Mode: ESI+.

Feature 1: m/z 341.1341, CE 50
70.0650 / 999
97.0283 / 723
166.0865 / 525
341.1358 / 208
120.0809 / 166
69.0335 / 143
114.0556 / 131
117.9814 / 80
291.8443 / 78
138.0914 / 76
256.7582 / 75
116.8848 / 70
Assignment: Likely formula C15H20N2O7 ([M+H]+, ion C15H21N2O7+). Estimated probability 0.77. Observed at 482 s.
Peaks: 341.1358: precursor; 166.0865: C9H12NO2+; 138.0914: C8H12NO+; 120.0809: C8H10N+; 114.0556: C5H8NO2+; 97.0283: C5H5O2+; 70.0650: C4H8N+; 69.0335: C4H5O+

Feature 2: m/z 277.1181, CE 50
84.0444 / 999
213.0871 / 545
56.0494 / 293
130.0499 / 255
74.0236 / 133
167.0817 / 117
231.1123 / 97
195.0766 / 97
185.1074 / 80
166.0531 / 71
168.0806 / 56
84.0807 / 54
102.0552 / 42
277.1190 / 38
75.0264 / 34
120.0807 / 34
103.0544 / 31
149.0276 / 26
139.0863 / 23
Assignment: Composition C14H17N2O4+; not identified further. May be an in-source fragment. Estimated probability 0.99. Observed at 484 s.
Peaks: 277.1190: precursor; 231.1123: C13H15N2O2+ (loss of CH2O2); 213.0871: C9H13N2O4+ (loss of C5H4); 195.0766: C9H11N2O3+ (loss of C5H6O); 185.1074: C12H13N2+ (loss of C2H4O4); 168.0806: C12H10N+; 167.0817: C8H11N2O2+; 130.0499: C5H8NO3+; 102.0552: C4H8NO2+; 84.0807: C5H10N+; 84.0444: C4H6NO+; 74.0236: C2H4NO2+; 56.0494: C3H6N+

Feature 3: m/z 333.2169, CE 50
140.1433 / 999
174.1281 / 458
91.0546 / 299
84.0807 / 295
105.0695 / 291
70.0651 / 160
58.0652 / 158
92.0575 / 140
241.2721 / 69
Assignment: Likely formula C19H28N2O3 ([M+H]+, ion C19H29N2O3+). Estimated probability 0.78. Observed at 491 s.
Chance of each structure for C19H28N2O3 [M+H]+: CCCCCN1CCCC1C(=O)NC(Cc1ccccc1)C(=O)O (10%); other (90%)
Peaks: 174.1281: C12H16N+; 140.1433: C9H18N+; 105.0695: C8H9+; 91.0546: C7H7+; 84.0807: C5H10N+; 70.0651: C4H8N+; 58.0652: C3H8N+

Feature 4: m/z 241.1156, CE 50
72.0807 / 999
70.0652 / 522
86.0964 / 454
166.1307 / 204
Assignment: Composition C9H18N2NaO4+; not identified further. Another ion of the same compound would help confirm this. Estimated probability 0.97. Observed at 494 s.
Peaks: 86.0964: C5H12N+; 72.0807: C4H10N+; 70.0652: C4H8N+

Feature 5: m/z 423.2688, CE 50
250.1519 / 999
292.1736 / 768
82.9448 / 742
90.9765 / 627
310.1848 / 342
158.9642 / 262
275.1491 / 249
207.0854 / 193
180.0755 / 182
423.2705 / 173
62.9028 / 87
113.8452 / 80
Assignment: Likely formula C18H36N6O4 ([M+Na]+, ion C18H36N6NaO4+). Estimated probability 0.94. Observed at 502 s.
Peaks: 423.2705: precursor; 310.1848: C12H25N5NaO3+; 292.1736: C12H23N5NaO2+; 275.1491: C14H22NNaO3+•; 250.1519: C11H21N3NaO2+; 207.0854: C7H12N4NaO2+

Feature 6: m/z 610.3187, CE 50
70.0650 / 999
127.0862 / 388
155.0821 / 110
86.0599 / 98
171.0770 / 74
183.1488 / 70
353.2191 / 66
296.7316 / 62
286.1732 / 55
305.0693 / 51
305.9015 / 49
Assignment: Likely formula C27H43N7O9 ([M+H]+, ion C27H44N7O9+). Estimated probability 0.91. Observed at 517 s.
Chance of each structure for C27H43N7O9 [M+H]+: CC(C)CC(NC(=O)C1CCCN1C(=O)CNC(=O)C1CC(O)CN1C(=O)C1CCCN1C(=O)CN)C(=O)NCC(=O)O (in silico) (18%); other (82%)
Peaks: 183.1488: C10H19N2O+; 171.0770: C7H11N2O3+; 155.0821: C7H11N2O2+; 127.0862: C6H11N2O+; 86.0599: C4H8NO+; 70.0650: C4H8N+

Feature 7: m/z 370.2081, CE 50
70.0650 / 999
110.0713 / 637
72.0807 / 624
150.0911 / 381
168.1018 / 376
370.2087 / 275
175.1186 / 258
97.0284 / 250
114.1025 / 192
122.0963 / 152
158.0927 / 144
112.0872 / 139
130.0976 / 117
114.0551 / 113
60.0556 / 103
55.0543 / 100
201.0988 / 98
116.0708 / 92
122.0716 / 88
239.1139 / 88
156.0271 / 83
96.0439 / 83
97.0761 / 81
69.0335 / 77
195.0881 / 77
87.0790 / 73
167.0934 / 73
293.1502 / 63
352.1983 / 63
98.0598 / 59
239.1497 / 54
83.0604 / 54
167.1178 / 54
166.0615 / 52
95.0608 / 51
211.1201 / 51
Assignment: Tentative composition C16H28N5O5+. Estimated probability 0.61. Observed at 532 s.
Peaks: 370.2087: precursor; 352.1983: C16H26N5O4+ (loss of H2O); 293.1502: C15H21N2O4+ (loss of CH7N3O); 239.1497: C11H19N4O2+; 239.1139: C10H15N4O3+; 201.0988: C7H13N4O3+; 195.0881: C8H11N4O2+; 175.1186: C6H15N4O2+; 168.1018: C9H14NO2+; 167.1178: C9H15N2O+; 167.0934: C7H11N4O+; 166.0615: C7H8N3O2+; 158.0927: C6H12N3O2+; 150.0911: C9H12NO+; 130.0976: C5H12N3O+; 122.0963: C8H12N+; 122.0716: C6H8N3+; 116.0708: C5H10NO2+; 114.1025: C5H12N3+; 114.0551: C5H8NO2+; 112.0872: C5H10N3+; 110.0713: C5H8N3+; 98.0598: C5H8NO+; 97.0761: C5H9N2+; 97.0284: C5H5O2+; 96.0439: C5H6NO+; 95.0608: C5H7N2+; 83.0604: C4H7N2+; 72.0807: C4H10N+; 70.0650: C4H8N+; 69.0335: C4H5O+; 55.0543: C4H7+

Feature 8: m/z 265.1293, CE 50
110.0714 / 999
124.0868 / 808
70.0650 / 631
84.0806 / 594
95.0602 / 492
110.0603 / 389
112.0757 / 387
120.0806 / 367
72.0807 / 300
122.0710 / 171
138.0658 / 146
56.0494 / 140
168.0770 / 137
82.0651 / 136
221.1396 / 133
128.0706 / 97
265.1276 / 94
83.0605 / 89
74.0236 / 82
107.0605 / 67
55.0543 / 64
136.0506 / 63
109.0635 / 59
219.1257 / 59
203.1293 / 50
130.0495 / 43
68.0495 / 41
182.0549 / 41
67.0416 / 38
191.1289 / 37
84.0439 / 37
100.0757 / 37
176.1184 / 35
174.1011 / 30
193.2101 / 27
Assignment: Tentative composition C12H17N4O3+. Estimated probability 0.76. Observed at 567 s.
Peaks: 265.1276: precursor; 203.1293: C11H15N4+ (loss of CH2O3); 182.0549: C7H8N3O3+ (loss of C5H9N); 168.0770: C7H10N3O2+ (loss of C5H7NO); 138.0658: C6H8N3O+; 136.0506: C6H6N3O+; 130.0495: C5H8NO3+; 128.0706: C6H10NO2+; 124.0868: C6H10N3+; 122.0710: C6H8N3+; 120.0806: C8H10N+; 112.0757: C6H10NO+; 110.0714: C5H8N3+; 110.0603: C6H8NO+; 107.0605: C6H7N2+; 95.0602: C5H7N2+; 84.0806: C5H10N+; 83.0605: C4H7N2+; 82.0651: C5H8N+; 74.0236: C2H4NO2+; 72.0807: C4H10N+; 70.0650: C4H8N+; 68.0495: C4H6N+; 56.0494: C3H6N+; 55.0543: C4H7+

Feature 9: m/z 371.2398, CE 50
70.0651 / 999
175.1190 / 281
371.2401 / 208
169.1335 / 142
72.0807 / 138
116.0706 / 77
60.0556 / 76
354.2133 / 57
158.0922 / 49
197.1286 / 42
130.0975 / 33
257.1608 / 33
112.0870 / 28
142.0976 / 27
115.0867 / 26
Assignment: Composition C16H31N6O4+; not identified further. Estimated probability 1.00. Observed at 596 s.
Peaks: 371.2401: precursor; 354.2133: C16H28N5O4+ (loss of NH3); 197.1286: C10H17N2O2+; 175.1190: C6H15N4O2+; 169.1335: C9H17N2O+; 158.0922: C6H12N3O2+; 116.0706: C5H10NO2+; 72.0807: C4H10N+; 70.0651: C4H8N+

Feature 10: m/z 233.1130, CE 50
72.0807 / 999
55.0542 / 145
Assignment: Likely formula C9H16N2O5 ([M+H]+, ion C9H17N2O5+). Estimated probability 1.00. Observed at 602 s.
Chance of each structure for C9H16N2O5 [M+H]+: H-val-asp-oh, CC(C)C(N)C(=O)NC(CC(=O)O)C(=O)O (46%); other (54%)
Peaks: 72.0807: C4H10N+; 55.0542: C4H7+

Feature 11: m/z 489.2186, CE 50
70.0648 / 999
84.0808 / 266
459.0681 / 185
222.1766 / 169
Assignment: Likely formula C10H16N2O5 ([2M+H]+, ion C20H33N4O10+). Another ion of the same compound would help confirm this. Estimated probability 0.91. Observed at 617 s.
Peaks: 84.0808: C5H10N+; 70.0648: C4H8N+

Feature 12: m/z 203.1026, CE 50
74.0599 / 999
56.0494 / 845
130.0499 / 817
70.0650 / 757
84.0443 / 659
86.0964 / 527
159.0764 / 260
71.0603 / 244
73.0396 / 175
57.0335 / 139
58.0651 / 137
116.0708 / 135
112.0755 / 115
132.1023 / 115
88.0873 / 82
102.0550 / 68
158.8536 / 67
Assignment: Composition C8H15N2O4+; not identified further. Estimated probability 1.00. Observed at 635 s.
Peaks: 159.0764: C6H11N2O3+ (loss of C2H4O); 132.1023: C6H14NO2+ (loss of C2HNO2); 130.0499: C5H8NO3+ (loss of C3H7NO); 116.0708: C5H10NO2+ (loss of C3H5NO2); 112.0755: C6H10NO+ (loss of C2H5NO3); 102.0550: C4H8NO2+; 86.0964: C5H12N+; 84.0443: C4H6NO+; 74.0599: C3H8NO+; 73.0396: C2H5N2O+; 71.0603: C3H7N2+; 70.0650: C4H8N+; 58.0651: C3H8N+; 57.0335: C3H5O+; 56.0494: C3H6N+

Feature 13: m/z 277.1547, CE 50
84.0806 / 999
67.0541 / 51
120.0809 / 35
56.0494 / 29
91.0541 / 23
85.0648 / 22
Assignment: Composition C15H21N2O3+; not identified further. Estimated probability 0.99. Observed at 660 s.
Peaks: 84.0806: C5H10N+; 67.0541: C5H7+

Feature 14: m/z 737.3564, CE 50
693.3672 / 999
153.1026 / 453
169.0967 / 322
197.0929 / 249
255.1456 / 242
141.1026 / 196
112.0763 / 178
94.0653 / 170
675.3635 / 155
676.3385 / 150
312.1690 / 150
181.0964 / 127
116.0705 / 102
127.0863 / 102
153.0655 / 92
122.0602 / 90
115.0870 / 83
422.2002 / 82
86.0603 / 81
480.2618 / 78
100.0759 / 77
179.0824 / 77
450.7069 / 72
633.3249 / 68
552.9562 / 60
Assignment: Level 4: C34H47F3N8O7 | [M+H]+. Observed at 665 s.
Peaks: 693.3672: C33H48F3N8O5+ (loss of CO2); 676.3385: C33H46F2N6O7+•; 675.3635: C32H48FN8O7+ (loss of C2F2); 197.0929: C6H14FN2O4+; 179.0824: C6H12FN2O3+; 169.0967: C8H13N2O2+; 153.0655: C7H9N2O2+; 141.1026: C7H13N2O+; 127.0863: C6H11N2O+; 116.0705: C5H10NO2+; 115.0870: C5H11N2O+; 112.0763: C6H10NO+; 100.0759: C5H10NO+; 86.0603: C4H8NO+

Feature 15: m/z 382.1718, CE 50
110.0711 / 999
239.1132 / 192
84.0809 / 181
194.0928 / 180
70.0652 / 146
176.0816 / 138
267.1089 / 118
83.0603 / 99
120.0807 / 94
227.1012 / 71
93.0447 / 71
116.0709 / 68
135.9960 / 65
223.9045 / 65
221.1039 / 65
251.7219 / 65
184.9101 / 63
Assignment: Composition C16H24N5O6+; not identified further. Estimated probability 1.00. Observed at 707 s.
Peaks: 267.1089: C11H15N4O4+; 239.1132: C10H15N4O3+; 221.1039: C10H13N4O2+; 194.0928: C9H12N3O2+; 176.0816: C9H10N3O+; 120.0807: C8H10N+; 116.0709: C5H10NO2+; 110.0711: C5H8N3+; 93.0447: C5H5N2+; 84.0809: C5H10N+; 83.0603: C4H7N2+; 70.0652: C4H8N+

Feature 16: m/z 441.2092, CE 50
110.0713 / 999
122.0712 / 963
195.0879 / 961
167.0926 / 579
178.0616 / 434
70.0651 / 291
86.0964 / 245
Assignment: Likely formula C18H28N6O7 ([M+H]+, ion C18H29N6O7+). Estimated probability 0.94. Observed at 711 s.
Peaks: 195.0879: C8H11N4O2+; 178.0616: C8H8N3O2+; 167.0926: C7H11N4O+; 122.0712: C6H8N3+; 110.0713: C5H8N3+; 86.0964: C5H12N+; 70.0651: C4H8N+

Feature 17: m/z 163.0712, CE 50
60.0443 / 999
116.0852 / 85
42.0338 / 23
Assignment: Likely formula C5H10N2O4 ([M+H]+, ion C5H11N2O4+). Estimated probability 0.99. Observed at 714 s.
Chance of each structure for C5H10N2O4 [M+H]+: Serylglycine, NC(CO)C(=O)NCC(=O)O (34%); Glycyl-serine, NCC(=O)NC(CO)C(=O)O (3%); other (63%)
Peaks: 60.0443: C2H6NO+

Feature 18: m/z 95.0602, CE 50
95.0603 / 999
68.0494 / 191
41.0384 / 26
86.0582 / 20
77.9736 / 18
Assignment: Likely formula C5H6N2 ([M+H]+, ion C5H7N2+). Estimated probability 0.90. Observed at 716 s.
Chance of each structure for C5H6N2 [M+H]+: 4-Methylpyrimidine, Cc1ccncn1 (15%); other (85%)
Peaks: 95.0603: precursor; 68.0494: C4H6N+ (loss of HCN); 41.0384: C3H5+ (loss of C2H2N2)

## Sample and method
Source: Escherichia coli
Mass spectrometer: Thermo Orbitrap Exploris 240
Run details: material: culture supernatant; treatment: untreated growth control; strain: clinical isolate; time: 0 h
Title: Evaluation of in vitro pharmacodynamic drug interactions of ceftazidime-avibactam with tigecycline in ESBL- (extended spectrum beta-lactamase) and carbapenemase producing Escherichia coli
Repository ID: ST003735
